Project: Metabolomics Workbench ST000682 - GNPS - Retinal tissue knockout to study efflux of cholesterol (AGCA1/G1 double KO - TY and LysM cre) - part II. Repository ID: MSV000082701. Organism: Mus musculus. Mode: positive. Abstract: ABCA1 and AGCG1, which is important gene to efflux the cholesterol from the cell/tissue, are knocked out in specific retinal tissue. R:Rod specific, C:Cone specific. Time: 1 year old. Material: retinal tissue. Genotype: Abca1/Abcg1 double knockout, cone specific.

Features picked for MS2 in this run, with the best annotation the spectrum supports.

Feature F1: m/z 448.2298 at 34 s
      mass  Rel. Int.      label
  133.0646       1000   C9H9O+
  135.0800        105  C9H11O+
  229.0009         48
  279.1224        112 C15H19O5+
  297.1328        665 C15H21O6+
  415.2099        125
  418.2189        641
  431.2051        215 C24H31O7+ loss of NH3
  435.1661         94
  435.2473        147
-> Likely formula C24H30O7 ([M+NH4]+, ion C24H34NO7+).

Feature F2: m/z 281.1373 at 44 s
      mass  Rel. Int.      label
   69.0357         64
  107.0846         74   C8H11+
  129.0546         44  C6H9O3+
  133.0650        216   C9H9O+
  135.0805        539  C9H11O+
  147.0649         64 C6H11O4+
  149.0235       1000  C8H5O3+
  205.0859         89 C12H13O3+ loss of C3H8O2
  279.1597         65
  281.1367        239 C15H21O5+ precursor
-> Composition C15H21O5+; not identified further.

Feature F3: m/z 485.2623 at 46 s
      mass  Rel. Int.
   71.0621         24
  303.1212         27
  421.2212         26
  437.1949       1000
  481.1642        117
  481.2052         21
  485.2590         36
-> No annotation.

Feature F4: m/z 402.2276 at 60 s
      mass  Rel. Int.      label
   59.0623         24
  133.0646       1000   C9H9O+
  149.0226        256  C8H5O3+
  205.0859        105 C12H13O3+
  235.1332         80 C14H19O3+
  251.1272        580 C14H19O4+
  313.1443        293 C19H21O4+ loss of C4H11NO
  385.2020        167 C23H29O5+ loss of NH3
  402.2229         67
-> Best ion formula, uncertain: C23H32NO5+.

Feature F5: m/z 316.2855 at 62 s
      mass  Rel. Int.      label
  149.0232        507
  205.0859         74
  245.2247         78
  253.2510         46
  263.2364         99 C18H31O+ loss of 2 H2O + NH3
  279.1587        107
  281.2473        174 C18H33O2+ loss of H2O + NH3
  296.2550         79
  299.2585       1000 C18H35O3+ loss of NH3
  316.2858         42 C18H38NO3+ precursor
-> Likely formula C18H34O3 ([M+NH4]+, ion C18H38NO3+).
Candidates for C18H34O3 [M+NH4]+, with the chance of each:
0.11 10-Oxooctadecanoic acid, CCCCCCCCC(=O)CCCCCCCCC(=O)O
0.11 FA 18:1+1O, CCCCCCCCC1OC1CCCCCCCC(=O)O
0.10 9-Oxooctadecanoic acid, CCCCCCCCCC(=O)CCCCCCCC(=O)O
0.04 12-Oxooctadecanoic acid, CCCCCCC(=O)CCCCCCCCCCC(=O)O
0.04 11-Oxooctadecanoic acid, CCCCCCCC(=O)CCCCCCCCCC(=O)O
0.60 something else

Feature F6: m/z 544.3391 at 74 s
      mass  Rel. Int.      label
  124.9983         29
  184.0731        789 C5H15NO4P+
  397.2012         86 C20H32NO5P+•
  399.2473         74
  435.1557         87
  457.2968        100
  481.1973        262
  486.3581         70
  526.3278         44 C28H49NO6P+ loss of H2O
  544.3407       1000 C28H51NO7P+ precursor
-> Likely formula C28H50NO7P ([M+H]+, ion C28H51NO7P+). Class: Glycerophospholipids.

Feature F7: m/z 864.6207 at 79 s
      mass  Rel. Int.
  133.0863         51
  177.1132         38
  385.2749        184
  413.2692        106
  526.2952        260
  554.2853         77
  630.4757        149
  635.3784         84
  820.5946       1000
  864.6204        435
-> Unassigned.

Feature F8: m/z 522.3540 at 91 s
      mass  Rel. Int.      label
  124.9991         30
  184.0735        769 C5H15NO4P+
  313.2746         27
  478.3268        136
  496.3409       1000 C24H51NO7P+ loss of C2H2
  522.3560        513 C26H53NO7P+ precursor
-> Composition C26H53NO7P+; not identified further.

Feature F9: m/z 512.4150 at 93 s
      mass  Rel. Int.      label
   89.0609         48
  133.0863        137 C6H13O3+
  177.1128         73 C8H17O4+
  221.1384         18
  283.1745         18
  327.2019        522 C14H31O8+
  400.3420         86 C23H46NO4+
  479.2807         33
  495.3882        101 C26H55O8+ loss of NH3
  512.4158       1000 C26H58NO8+ precursor
-> Likely formula C26H54O8 ([M+NH4]+, ion C26H58NO8+).
Candidates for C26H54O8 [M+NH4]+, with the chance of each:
0.18 Dodecylheptaglycol, CCCCCCCCCCCCOCCOCCOCCOCCOCCOCCOCCO
0.07 CCCCCCCCCCC(C)OCCOCCOCCOCCOCCOCCOCCO (in silico)
0.06 CCCCCCCC(CCCC)OCCOCCOCCOCCOCCOCCOCCO
0.69 something else

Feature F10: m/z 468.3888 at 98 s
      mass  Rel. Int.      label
   89.0604         88
  133.0861        183
  177.1119         97
  283.1754        801 C12H27O7+
  367.1945        112
  445.1923         55
  445.2921         70
  451.3636        235 C24H51O7+ loss of NH3
  454.2935         89
  468.3911       1000 C24H54NO7+ precursor
-> Likely formula C24H50O7 ([M+NH4]+, ion C24H54NO7+).
Candidates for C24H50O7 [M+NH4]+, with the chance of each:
0.45 Hexaethylene glycol monododecyl ether, CCCCCCCCCCCCOCCOCCOCCOCCOCCOCCO
0.04 CCCCCCCCCCC(C)OCCOCCOCCOCCOCCOCCO (in silico)
0.03 CCCCCCCC(CCCC)OCCOCCOCCOCCOCCOCCO
0.48 something else

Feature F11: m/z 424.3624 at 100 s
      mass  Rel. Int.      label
   89.0608         98
  133.0862        243
  151.0965         25
  177.1119         67
  195.1224         28
  239.1495        966 C10H23O6+
  314.3424       1000 C20H44NO+
  407.3378        381 C22H47O6+ loss of NH3
  424.3639        654 C22H50NO6+ precursor
-> Composition C22H50NO6+; not identified further.

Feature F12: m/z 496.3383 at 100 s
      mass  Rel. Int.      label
  104.1081         44
  124.9998         11 C2H6O4P+
  184.0736        237 C5H15NO4P+
  239.1495        137
  313.2741         11 C19H37O3+
  314.3427         78 C20H44NO+
  407.3383         77
  424.3653        130
  478.3318         74 C24H49NO6P+ loss of H2O
  496.3406       1000 C24H51NO7P+ precursor
-> lysophosphatidylcholine; LPC 16:0; C24H50NO7P; [M+H]+.

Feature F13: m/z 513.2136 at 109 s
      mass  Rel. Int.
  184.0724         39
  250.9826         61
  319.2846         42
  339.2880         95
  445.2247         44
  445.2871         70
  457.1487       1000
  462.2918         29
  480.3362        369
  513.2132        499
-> Unassigned.

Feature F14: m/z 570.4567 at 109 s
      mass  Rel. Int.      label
   89.0606         30  C4H9O2+
  133.0857         92 C6H13O3+
  177.1118         57 C8H17O4+
  371.2273        356 C16H35O9+
  457.1516        134
  480.3374         32
  513.2106         59
  538.3477         63
  553.4299         51 C29H61O9+ loss of NH3
  570.4559       1000 C29H64NO9+ precursor
-> Likely formula C29H60O9 ([M+NH4]+, ion C29H64NO9+).
Candidates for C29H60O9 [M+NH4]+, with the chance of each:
0.23 CCCCCCCCCCCC(C)OCCOCCOCCOCCOCCOCCOCCOCCO
0.06 CCCCCCCCCCCCCOCCOCCOCCOCCOCCOCCOCCOCCO
0.03 CCCCCCC(CCCCCC)OCCOCCOCCOCCOCCOCCOCCOCCO (in silico)
0.68 something else

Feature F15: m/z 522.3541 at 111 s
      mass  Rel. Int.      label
  125.0006         82 C2H6O4P+
  184.0738       1000 C5H15NO4P+
  327.2883         91 C20H39O3+
  492.3445        222 C25H51NO6P+ loss of CH2O
  510.3567        615
  522.3521        125 C26H53NO7P+ precursor
-> Composition C26H53NO7P+; not identified further.

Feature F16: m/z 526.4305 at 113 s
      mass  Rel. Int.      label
   89.0612         47
  133.0861        133
  177.1117         65
  239.1479         16
  283.1751         18
  327.2021        504 C14H31O8+
  457.2880         48
  509.4036         94 C27H57O8+ loss of NH3
  516.3657        111
  526.4321       1000 C27H60NO8+ precursor
-> Likely formula C27H56O8 ([M+NH4]+, ion C27H60NO8+).

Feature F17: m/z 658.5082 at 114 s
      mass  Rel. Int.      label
   89.0605         15  C4H9O2+
  133.0860         53 C6H13O3+
  177.1121         38 C8H17O4+
  221.1376         12 C10H21O5+
  459.2806        228 C20H43O11+
  571.4623         12
  575.4133         20
  591.3873        110
  641.4831         28 C33H69O11+ loss of NH3
  658.5093       1000 C33H72NO11+ precursor
-> Likely formula C33H68O11 ([M+NH4]+, ion C33H72NO11+).
Candidates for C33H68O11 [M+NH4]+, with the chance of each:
0.13 CCCCCCCCCCCC(C)OCCOCCOCCOCCOCCOCCOCCOCCOCCOCCO
0.07 C13-Alcohol-10-ethoxylate, CCCCCCCCCCCCCOCCOCCOCCOCCOCCOCCOCCOCCOCCOCCO
0.80 something else

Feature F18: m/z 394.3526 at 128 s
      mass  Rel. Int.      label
   89.0611        135
  133.0865        187
  151.0969         39
  177.1128         62
  195.1235       1000 C8H19O5+
  377.0929         29
  377.3270        552 C21H45O5+ loss of NH3
  386.4007        524
  394.3539        368 C21H48NO5+ precursor
-> Likely formula C21H44O5 ([M+NH4]+, ion C21H48NO5+). Class: Organooxygen compounds.
Candidates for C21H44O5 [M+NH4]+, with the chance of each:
0.26 2-[2-[2-(2-tridecoxyethoxy)ethoxy]ethoxy]ethanol, CCCCCCCCCCCCCOCCOCCOCCOCCO
0.03 2-[2-[2-[2-(11-methyldodecoxy)ethoxy]ethoxy]ethoxy]ethanol, CC(C)CCCCCCCCCCOCCOCCOCCOCCO
0.71 something else

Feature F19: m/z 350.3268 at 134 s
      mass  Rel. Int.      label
   89.0607        143
  133.0857         61
  151.0960       1000 C6H15O4+
  301.1410        133
  301.2119         87
  313.2080         20
  333.2994        203 C19H41O4+ loss of NH3
  348.2513        102
  350.3243        155 C19H44NO4+ precursor
-> Likely formula C19H40O4 ([M+NH4]+, ion C19H44NO4+).
Candidates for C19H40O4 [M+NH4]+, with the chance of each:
0.50 2-[2-(2-tridecoxyethoxy)ethoxy]ethanol, CCCCCCCCCCCCCOCCOCCOCCO
0.50 something else

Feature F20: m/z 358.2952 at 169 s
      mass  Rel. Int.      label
   87.0454         52
  212.2374         27 C14H30N+
  256.2635         10 C16H34NO+
  272.2585         12 C16H34NO2+ loss of C4H6O2
  274.9747          9
  292.9865         12
  298.2743        164 C18H36NO2+ loss of C2H4O2
  341.0945         55
  341.3050         13
  358.2957       1000 C20H40NO4+ precursor
-> Composition C20H40NO4+; not identified further.

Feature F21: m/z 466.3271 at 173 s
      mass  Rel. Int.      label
  294.3159        310 C20H40N+
  303.1482         30
  312.3253        154 C20H42NO+
  335.1241        140
  352.2467         72
  352.3246         34
  392.2933         35 C20H43NO4P+ loss of C3H6O2
  448.3168        108 C23H47NO5P+ loss of H2O
  449.3834         30
  466.3283       1000 C23H49NO6P+ precursor
-> Likely formula C23H48NO6P ([M+H]+, ion C23H49NO6P+).

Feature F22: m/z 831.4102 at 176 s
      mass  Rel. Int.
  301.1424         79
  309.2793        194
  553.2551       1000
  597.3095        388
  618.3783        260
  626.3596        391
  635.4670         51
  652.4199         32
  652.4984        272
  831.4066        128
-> No confident match or formula.

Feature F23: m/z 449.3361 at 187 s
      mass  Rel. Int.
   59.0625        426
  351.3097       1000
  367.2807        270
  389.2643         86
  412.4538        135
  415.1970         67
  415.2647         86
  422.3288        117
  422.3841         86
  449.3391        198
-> No confident match or formula.

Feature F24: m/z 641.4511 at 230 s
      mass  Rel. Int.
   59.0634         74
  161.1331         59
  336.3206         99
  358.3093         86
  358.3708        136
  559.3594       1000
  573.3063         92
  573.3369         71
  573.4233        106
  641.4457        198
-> No annotation.

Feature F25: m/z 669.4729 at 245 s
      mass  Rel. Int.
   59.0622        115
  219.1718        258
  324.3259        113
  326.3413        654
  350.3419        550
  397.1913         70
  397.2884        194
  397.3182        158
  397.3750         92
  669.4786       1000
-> No annotation.

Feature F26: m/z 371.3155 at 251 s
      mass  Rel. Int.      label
   57.0733        149
   59.0625        406
   71.0872        140
  101.0601        113  C5H9O2+
  111.0456        197
  129.0547       1000  C6H9O3+
  147.0647        787 C6H11O4+
  241.1809        271 C14H25O3+ (*C(=O)CCCCC(=O)OCC(CC)CCCC)
  259.1911        339 C14H27O4+ (*OC(=O)CCCCC(=O)OCC(CC)CCCC)
  371.3169        644 C22H43O4+ precursor
-> Di(2-ethylhexyl) adipate, C22H42O4, [M+H]+, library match (level 2). SMILES CCCCC(CC)COC(=O)CCCCC(=O)OCC(CC)CCCC

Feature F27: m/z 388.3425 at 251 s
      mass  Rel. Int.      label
   71.0878         37
  101.0597         46  C5H9O2+
  111.0446         88  C6H7O2+
  129.0545        445  C6H9O3+
  147.0652        362 C6H11O4+
  241.1788        184
  259.1903        285 C14H27O4+
  371.2005         66
  371.3157       1000 C22H43O4+ loss of NH3
  388.3455         71 C22H46NO4+ precursor
-> Composition C22H46NO4+; not identified further.

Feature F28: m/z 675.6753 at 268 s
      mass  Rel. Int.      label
  303.3037         51  C22H39+
  321.3153        102 C22H41O+
  338.3421       1000 C22H44NO+
  675.6761        444 C44H87N2O2+ precursor
-> Composition C44H87N2O2+; not identified further. Class: Fatty Acyls.

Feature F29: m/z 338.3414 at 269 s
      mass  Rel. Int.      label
   57.0725         23
   69.0718         35
   83.0867         38
   97.1019         35   C7H13+
  121.1017         29   C9H13+
  135.1169         41  C10H15+
  149.1324         34  C11H17+
  303.3051        127 C22H39+ loss of H2O + NH3
  321.3159        230 C22H41O+ loss of NH3
  338.3421       1000 C22H44NO+ precursor
-> Composition C22H44NO+; not identified further.

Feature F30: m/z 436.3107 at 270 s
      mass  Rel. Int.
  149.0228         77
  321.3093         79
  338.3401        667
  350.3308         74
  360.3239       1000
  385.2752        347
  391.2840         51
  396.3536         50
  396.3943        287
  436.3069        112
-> Unassigned.

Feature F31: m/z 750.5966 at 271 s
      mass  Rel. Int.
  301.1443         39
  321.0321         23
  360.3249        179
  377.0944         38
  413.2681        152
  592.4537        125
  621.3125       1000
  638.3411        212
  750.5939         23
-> No annotation.

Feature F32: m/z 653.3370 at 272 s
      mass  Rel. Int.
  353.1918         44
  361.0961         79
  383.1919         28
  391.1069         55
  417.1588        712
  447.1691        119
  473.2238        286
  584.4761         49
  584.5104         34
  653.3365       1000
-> Unassigned.

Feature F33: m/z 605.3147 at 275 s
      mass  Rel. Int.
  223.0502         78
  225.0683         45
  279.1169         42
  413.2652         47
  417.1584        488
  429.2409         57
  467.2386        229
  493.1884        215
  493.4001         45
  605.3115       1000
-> Unknown.

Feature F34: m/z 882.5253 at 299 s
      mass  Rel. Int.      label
  592.4509         44
  679.3633        168 C36H56O10P+
  697.5157        983
  882.5250       1000 C50H77NO10P+ precursor
-> PS 44:11, C50H76NO10P, [M+H]+; phosphatidylserine by its class-specific fragments.

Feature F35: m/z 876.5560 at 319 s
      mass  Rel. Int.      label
  313.2727         51 C19H37O3+
  599.5026       1000 C39H67O4+
  649.5194        449
  674.5158         34
  693.4875        330 C40H70O7P+
  736.5331         85
  834.5193        660
  859.5711        925
  876.5567        405 C45H83NO13P+ precursor
-> Level 3: PI 36:4 | C45H79O13P | [M+NH4]+.

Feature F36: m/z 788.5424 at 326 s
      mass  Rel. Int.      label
  184.0728         31
  313.2740         60 C19H37O3+
  429.3723         23
  599.5021       1000 C39H67O4+
  647.4882         20
  728.5214        193 C40H75NO8P+ loss of C2H4O2
  730.5351         30
  766.5370         29
  771.5175        130 C42H76O10P+ loss of NH3
  788.5420        234 C42H79NO10P+ precursor
-> [M+NH4]+ of PG 36:4, C42H75O10P (rule-based lipid annotation). Sum composition; the individual chains are not resolved.

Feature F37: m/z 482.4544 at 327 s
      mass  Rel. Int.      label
  200.2011         79 C12H26NO+
  203.1297        211
  252.2698        111 C17H34N+
  264.2676       1000 C18H34N+
  282.2786        200 C18H36NO+
  315.2523         54
  434.4393         95
  446.4391        113
  464.4455        911 C30H58NO2+ loss of H2O
  482.4586        256 C30H60NO3+ precursor
-> Cer 18:1;O2/12:0, C30H59NO3, [M+H]+; ceramide by its class-specific fragments.

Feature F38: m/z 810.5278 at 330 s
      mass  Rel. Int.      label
  184.0739         31
  339.2894         62 C21H39O3+
  341.3045         35
  625.5174       1000
  692.5225         48
  719.5715        121 C43H77NO7+•
  810.5266        864 C44H77NO10P+ precursor
-> Lipid: PS 38:5 (C44H76NO10P, [M+H]+). Only the total of carbons and double bonds is known.
